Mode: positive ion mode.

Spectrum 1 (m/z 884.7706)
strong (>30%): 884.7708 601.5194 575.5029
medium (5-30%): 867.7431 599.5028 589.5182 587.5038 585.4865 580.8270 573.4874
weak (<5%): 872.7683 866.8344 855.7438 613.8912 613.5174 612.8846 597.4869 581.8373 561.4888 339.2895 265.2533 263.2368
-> [M+NH4]+ of TG 53:5, C56H98O6 (rule-based lipid annotation). tR 10.2 min.
Peaks:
  263.2368 C18H31O+
  573.4874 C37H65O4+
  575.5029 C37H67O4+
  585.4865 C38H65O4+
  587.5038 C38H67O4+
  589.5182 C38H69O4+
  599.5028 C39H67O4+
  601.5194 C39H69O4+
  855.7438 C55H99O6+ loss of CH3N
  867.7431 C56H99O6+ loss of NH3
  884.7708 C56H102NO6+ (precursor)

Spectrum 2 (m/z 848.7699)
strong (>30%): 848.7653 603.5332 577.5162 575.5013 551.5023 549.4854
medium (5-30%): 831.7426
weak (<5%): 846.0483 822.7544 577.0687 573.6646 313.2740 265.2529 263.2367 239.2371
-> triacylglycerol; TG 50:2; C53H98O6; [M+NH4]+. tR 10.4 min.
Peaks:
  549.4854 C35H65O4+
  551.5023 C35H67O4+
  575.5013 C37H67O4+
  577.5162 C37H69O4+
  603.5332 C39H71O4+
  831.7426 C53H99O6+ loss of NH3
  848.7653 C53H102NO6+ (precursor)

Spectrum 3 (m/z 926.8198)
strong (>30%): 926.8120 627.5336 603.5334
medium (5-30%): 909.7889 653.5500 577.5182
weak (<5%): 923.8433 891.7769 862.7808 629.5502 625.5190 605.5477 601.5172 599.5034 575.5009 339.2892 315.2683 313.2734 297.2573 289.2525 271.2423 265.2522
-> Lipid: TG 56:5 (C59H104O6, [M+NH4]+). tR 10.6 min.
Peaks:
  289.2525 C20H33O+
  315.2683 C22H35O+
  339.2892 C21H39O3+
  577.5182 C37H69O4+
  601.5172 C39H69O4+
  603.5334 C39H71O4+
  605.5477 C39H73O4+
  625.5190 C41H69O4+
  627.5336 C41H71O4+
  629.5502 C41H73O4+
  653.5500 C43H73O4+
  891.7769 C59H103O5+ loss of H2O + NH3
  909.7889 C59H105O6+ loss of NH3
  926.8120 C59H108NO6+ (precursor)

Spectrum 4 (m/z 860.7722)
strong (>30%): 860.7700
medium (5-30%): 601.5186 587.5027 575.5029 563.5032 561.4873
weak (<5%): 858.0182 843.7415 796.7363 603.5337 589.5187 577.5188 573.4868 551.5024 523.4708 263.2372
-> triacylglycerol; TG 51:3; C54H98O6; [M+NH4]+. tR 10.4 min.
Peaks:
  523.4708 C33H63O4+
  561.4873 C36H65O4+
  563.5032 C36H67O4+
  573.4868 C37H65O4+
  575.5029 C37H67O4+
  577.5188 C37H69O4+
  587.5027 C38H67O4+
  589.5187 C38H69O4+
  601.5186 C39H69O4+
  603.5337 C39H71O4+
  796.7363 C49H98NO6+ loss of C5H4
  843.7415 C54H99O6+ loss of NH3
  860.7700 C54H102NO6+ (precursor)

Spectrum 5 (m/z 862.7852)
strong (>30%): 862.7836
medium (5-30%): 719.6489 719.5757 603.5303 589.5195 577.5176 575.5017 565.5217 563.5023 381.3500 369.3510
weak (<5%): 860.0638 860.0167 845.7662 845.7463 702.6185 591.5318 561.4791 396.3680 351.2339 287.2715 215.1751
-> Level 3: TG 51:2 | C54H100O6 | [M+NH4]+. tR 10.6 min.
Peaks:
  351.2339 C24H31O2+
  369.3510 C27H45+
  381.3500 C28H45+
  563.5023 C36H67O4+
  565.5217 C36H69O4+
  575.5017 C37H67O4+
  577.5176 C37H69O4+
  589.5195 C38H69O4+
  591.5318 C38H71O4+
  702.6185 C45H82O5+•
  862.7836 C54H104NO6+ (precursor)

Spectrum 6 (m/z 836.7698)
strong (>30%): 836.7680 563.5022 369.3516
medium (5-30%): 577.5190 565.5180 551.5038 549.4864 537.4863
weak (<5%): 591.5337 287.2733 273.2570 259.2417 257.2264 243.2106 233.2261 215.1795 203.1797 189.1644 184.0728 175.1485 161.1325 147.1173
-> [M+NH4]+ of TG 49:1, C52H98O6 (rule-based lipid annotation). tR 10.5 min.
Peaks:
  147.1173 C11H15+
  161.1325 C12H17+
  175.1485 C13H19+
  243.2106 C18H27+
  259.2417 C19H31+
  287.2733 C21H35+
  369.3516 C27H45+
  537.4863 C34H65O4+
  549.4864 C35H65O4+
  551.5038 C35H67O4+
  563.5022 C36H67O4+
  565.5180 C36H69O4+
  577.5190 C37H69O4+
  836.7680 C52H102NO6+ (precursor)

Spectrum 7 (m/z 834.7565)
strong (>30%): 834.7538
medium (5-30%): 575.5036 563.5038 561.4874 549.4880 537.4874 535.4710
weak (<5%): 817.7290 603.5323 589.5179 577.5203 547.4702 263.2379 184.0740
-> Lipid: TG 49:2 (C52H96O6, [M+NH4]+). Only the total of carbons and double bonds is known. tR 10.3 min.
Peaks:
  535.4710 C34H63O4+
  537.4874 C34H65O4+
  547.4702 C35H63O4+
  549.4880 C35H65O4+
  561.4874 C36H65O4+
  563.5038 C36H67O4+
  575.5036 C37H67O4+
  577.5203 C37H69O4+
  589.5179 C38H69O4+
  834.7538 C52H100NO6+ (precursor)

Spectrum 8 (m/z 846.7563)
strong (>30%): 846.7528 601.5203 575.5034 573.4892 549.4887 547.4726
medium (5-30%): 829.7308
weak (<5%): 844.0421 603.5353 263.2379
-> Level 3: TG 50:3 | C53H96O6 | [M+NH4]+. tR 10.2 min.
Peaks:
  547.4726 C35H63O4+
  549.4887 C35H65O4+
  573.4892 C37H65O4+
  575.5034 C37H67O4+
  601.5203 C39H69O4+
  603.5353 C39H71O4+
  829.7308 C53H97O6+ loss of NH3
  846.7528 C53H100NO6+ (precursor)

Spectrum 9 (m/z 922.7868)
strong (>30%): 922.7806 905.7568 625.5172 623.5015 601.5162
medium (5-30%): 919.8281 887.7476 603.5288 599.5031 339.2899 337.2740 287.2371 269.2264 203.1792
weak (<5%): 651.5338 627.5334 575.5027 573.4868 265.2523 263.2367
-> triacylglycerol; TG 56:7; C59H100O6; [M+NH4]+. tR 10.2 min.
Peaks:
  203.1792 C15H23+
  269.2264 C20H29+
  287.2371 C20H31O+
  337.2740 C21H37O3+
  339.2899 C21H39O3+
  599.5031 C39H67O4+
  601.5162 C39H69O4+
  623.5015 C41H67O4+
  625.5172 C41H69O4+
  887.7476 C59H99O5+ loss of H2O + NH3
  905.7568 C59H101O6+ loss of NH3
  922.7806 C59H104NO6+ (precursor)

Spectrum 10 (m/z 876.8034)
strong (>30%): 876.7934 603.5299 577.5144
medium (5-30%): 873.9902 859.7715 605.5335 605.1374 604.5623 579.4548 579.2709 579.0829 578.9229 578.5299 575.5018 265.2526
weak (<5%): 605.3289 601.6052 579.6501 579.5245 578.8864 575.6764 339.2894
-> Lipid: TG 52:2 (C55H102O6, [M+NH4]+). tR 10.6 min.
Peaks:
  265.2526 C18H33O+
  339.2894 C21H39O3+
  575.5018 C37H67O4+
  859.7715 C55H103O6+ loss of NH3
  876.7934 C55H106NO6+ (precursor)

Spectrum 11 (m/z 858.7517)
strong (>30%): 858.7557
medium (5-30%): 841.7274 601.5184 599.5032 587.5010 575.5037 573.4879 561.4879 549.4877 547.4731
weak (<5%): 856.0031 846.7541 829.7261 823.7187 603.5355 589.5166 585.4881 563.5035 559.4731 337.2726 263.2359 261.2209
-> Lipid: TG 51:4 (C54H96O6, [M+NH4]+). tR 10.2 min.
Peaks:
  547.4731 C35H63O4+
  549.4877 C35H65O4+
  559.4731 C36H63O4+
  561.4879 C36H65O4+
  563.5035 C36H67O4+
  573.4879 C37H65O4+
  575.5037 C37H67O4+
  585.4881 C38H65O4+
  587.5010 C38H67O4+
  599.5032 C39H67O4+
  601.5184 C39H69O4+
  841.7274 C54H97O6+ loss of NH3
  858.7557 C54H100NO6+ (precursor)

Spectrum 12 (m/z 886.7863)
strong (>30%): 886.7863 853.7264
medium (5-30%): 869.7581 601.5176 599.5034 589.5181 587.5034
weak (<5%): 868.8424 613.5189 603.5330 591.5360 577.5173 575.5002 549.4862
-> Level 3: TG 53:4 | C56H100O6 | [M+NH4]+. Sum composition; the individual chains are not resolved. tR 10.4 min.
Peaks:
  575.5002 C37H67O4+
  587.5034 C38H67O4+
  589.5181 C38H69O4+
  599.5034 C39H67O4+
  601.5176 C39H69O4+
  869.7581 C56H101O6+ loss of NH3
  886.7863 C56H104NO6+ (precursor)

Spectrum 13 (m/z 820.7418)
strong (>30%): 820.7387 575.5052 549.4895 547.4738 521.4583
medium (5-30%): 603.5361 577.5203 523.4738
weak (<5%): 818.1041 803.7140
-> Level 3: TG 48:2 | C51H94O6 | [M+NH4]+. tR 10.1 min.
Peaks:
  521.4583 C33H61O4+
  523.4738 C33H63O4+
  547.4738 C35H63O4+
  549.4895 C35H65O4+
  575.5052 C37H67O4+
  577.5203 C37H69O4+
  603.5361 C39H71O4+
  803.7140 C51H95O6+ loss of NH3
  820.7387 C51H98NO6+ (precursor)

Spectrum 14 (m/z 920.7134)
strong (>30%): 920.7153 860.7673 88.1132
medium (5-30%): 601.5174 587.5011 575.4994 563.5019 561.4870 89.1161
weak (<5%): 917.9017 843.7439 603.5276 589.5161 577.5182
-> Not annotated. tR 10.4 min.

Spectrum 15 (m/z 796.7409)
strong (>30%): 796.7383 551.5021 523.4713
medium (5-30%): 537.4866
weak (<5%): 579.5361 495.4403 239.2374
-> Lipid: TG 46:0 (C49H94O6, [M+NH4]+). tR 10.4 min.
Peaks:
  495.4403 C31H59O4+
  523.4713 C33H63O4+
  537.4866 C34H65O4+
  551.5021 C35H67O4+
  796.7383 C49H98NO6+ (precursor)

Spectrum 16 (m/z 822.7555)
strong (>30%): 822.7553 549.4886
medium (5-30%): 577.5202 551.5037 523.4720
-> Lipid: TG 48:1 (C51H96O6, [M+NH4]+). tR 10.4 min.
Peaks:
  523.4720 C33H63O4+
  549.4886 C35H65O4+
  551.5037 C35H67O4+
  577.5202 C37H69O4+
  822.7553 C51H100NO6+ (precursor)

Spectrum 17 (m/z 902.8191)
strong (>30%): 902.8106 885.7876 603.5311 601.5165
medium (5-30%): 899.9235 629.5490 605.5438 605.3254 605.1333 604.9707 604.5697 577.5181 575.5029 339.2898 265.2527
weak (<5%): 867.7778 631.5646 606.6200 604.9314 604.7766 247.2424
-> Lipid: TG 54:3 (C57H104O6, [M+NH4]+). Sum composition; the individual chains are not resolved. tR 10.7 min.
Peaks:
  265.2527 C18H33O+
  339.2898 C21H39O3+
  575.5029 C37H67O4+
  577.5181 C37H69O4+
  601.5165 C39H69O4+
  603.5311 C39H71O4+
  604.5697 C39H74NO3+
  629.5490 C41H73O4+
  885.7876 C57H105O6+ loss of NH3
  902.8106 C57H108NO6+ (precursor)

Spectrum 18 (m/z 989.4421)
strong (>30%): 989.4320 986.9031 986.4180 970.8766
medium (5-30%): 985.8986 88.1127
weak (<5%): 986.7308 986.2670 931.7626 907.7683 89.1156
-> Unknown. tR 10.5 min.

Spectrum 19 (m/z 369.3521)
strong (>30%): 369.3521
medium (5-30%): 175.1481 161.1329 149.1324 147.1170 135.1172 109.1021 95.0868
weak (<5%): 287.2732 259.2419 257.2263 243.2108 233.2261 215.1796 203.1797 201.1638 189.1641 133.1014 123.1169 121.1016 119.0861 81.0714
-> Ion formula C27H45+; adduct and structure open. Possibly formed in the source. tR 10.6 min.
Peaks:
  95.0868 C7H11+
  109.1021 C8H13+
  119.0861 C9H11+
  121.1016 C9H13+
  123.1169 C9H15+
  133.1014 C10H13+
  135.1172 C10H15+
  147.1170 C11H15+
  149.1324 C11H17+
  161.1329 C12H17+
  175.1481 C13H19+ loss of C14H26
  189.1641 C14H21+ loss of C13H24
  201.1638 C15H21+ loss of C12H24
  203.1797 C15H23+ loss of C12H22
  215.1796 C16H23+ loss of C11H22
  233.2261 C17H29+ loss of C10H16
  243.2108 C18H27+ loss of C9H18
  257.2263 C19H29+ loss of C8H16
  259.2419 C19H31+ loss of C8H14
  287.2732 C21H35+ loss of C6H10
  369.3521 C27H45+ (precursor)

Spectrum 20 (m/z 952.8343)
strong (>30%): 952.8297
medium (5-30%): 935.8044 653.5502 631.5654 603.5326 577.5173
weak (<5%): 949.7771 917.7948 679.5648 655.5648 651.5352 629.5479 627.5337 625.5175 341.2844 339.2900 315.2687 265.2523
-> Lipid: TG 58:6 (C61H106O6, [M+NH4]+). tR 10.6 min.
Peaks:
  265.2523 C18H33O+
  315.2687 C22H35O+
  339.2900 C21H39O3+
  341.2844 C24H37O+
  577.5173 C37H69O4+
  603.5326 C39H71O4+
  625.5175 C41H69O4+
  629.5479 C41H73O4+
  631.5654 C41H75O4+
  651.5352 C43H71O4+
  653.5502 C43H73O4+
  655.5648 C43H75O4+
  679.5648 C45H75O4+
  917.7948 C61H105O5+ loss of H2O + NH3
  935.8044 C61H107O6+ loss of NH3
  952.8297 C61H110NO6+ (precursor)

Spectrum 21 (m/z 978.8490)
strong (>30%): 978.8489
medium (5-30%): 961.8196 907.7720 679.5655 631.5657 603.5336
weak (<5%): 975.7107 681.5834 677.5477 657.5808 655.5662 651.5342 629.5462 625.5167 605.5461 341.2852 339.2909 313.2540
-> triacylglycerol; TG 60:7; C63H108O6; [M+NH4]+. tR 10.7 min.
Peaks:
  603.5336 C39H71O4+
  631.5657 C41H75O4+
  651.5342 C43H71O4+
  679.5655 C45H75O4+
  907.7720 C59H103O6+ loss of C4H9N
  961.8196 C63H109O6+ loss of NH3
  978.8489 C63H112NO6+ (precursor)

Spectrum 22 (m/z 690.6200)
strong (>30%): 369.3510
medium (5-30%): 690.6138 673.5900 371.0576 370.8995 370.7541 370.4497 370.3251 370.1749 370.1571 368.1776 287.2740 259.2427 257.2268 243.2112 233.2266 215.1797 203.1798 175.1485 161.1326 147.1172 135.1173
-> cholesteryl ester; CE 20:4; C47H76O2; [M+NH4]+. tR 10.6 min.
Peaks:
  135.1173 C10H15+
  147.1172 C11H15+
  161.1326 C12H17+
  175.1485 C13H19+
  203.1798 C15H23+
  215.1797 C16H23+
  233.2266 C17H29+
  243.2112 C18H27+
  257.2268 C19H29+
  259.2427 C19H31+
  287.2740 C21H35+
  369.3510 C27H45+
  673.5900 C47H77O2+ loss of NH3
  690.6138 C47H80NO2+ (precursor)

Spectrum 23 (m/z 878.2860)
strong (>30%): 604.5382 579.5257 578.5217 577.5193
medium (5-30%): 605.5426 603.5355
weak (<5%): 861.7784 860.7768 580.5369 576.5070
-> Unknown. tR 10.7 min.

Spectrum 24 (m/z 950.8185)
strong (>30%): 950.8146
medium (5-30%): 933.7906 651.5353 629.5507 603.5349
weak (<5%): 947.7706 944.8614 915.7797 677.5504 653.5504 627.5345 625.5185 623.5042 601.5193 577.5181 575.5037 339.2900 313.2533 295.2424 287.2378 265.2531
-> triacylglycerol; TG 58:7; C61H104O6; [M+NH4]+. tR 10.5 min.
Peaks:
  313.2533 C22H33O+
  339.2900 C21H39O3+
  575.5037 C37H67O4+
  577.5181 C37H69O4+
  601.5193 C39H69O4+
  603.5349 C39H71O4+
  623.5042 C41H67O4+
  625.5185 C41H69O4+
  627.5345 C41H71O4+
  629.5507 C41H73O4+
  651.5353 C43H71O4+
  653.5504 C43H73O4+
  677.5504 C45H73O4+
  933.7906 C61H105O6+ loss of NH3
  950.8146 C61H108NO6+ (precursor)

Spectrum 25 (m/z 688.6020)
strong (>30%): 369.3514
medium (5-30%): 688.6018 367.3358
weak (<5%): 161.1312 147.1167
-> cholesteryl ester; CE 20:5; C47H74O2; [M+NH4]+. tR 10.4 min.
Peaks:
  367.3358 C27H43+
  369.3514 C27H45+
  688.6018 C47H78NO2+ (precursor)

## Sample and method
Organism: Mus musculus
Preparation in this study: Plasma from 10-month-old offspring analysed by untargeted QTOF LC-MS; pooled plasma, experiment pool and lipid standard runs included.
Treatment: maternal Western high-fat diet, no BPA
Material: plasma
Time: 10 months
Study: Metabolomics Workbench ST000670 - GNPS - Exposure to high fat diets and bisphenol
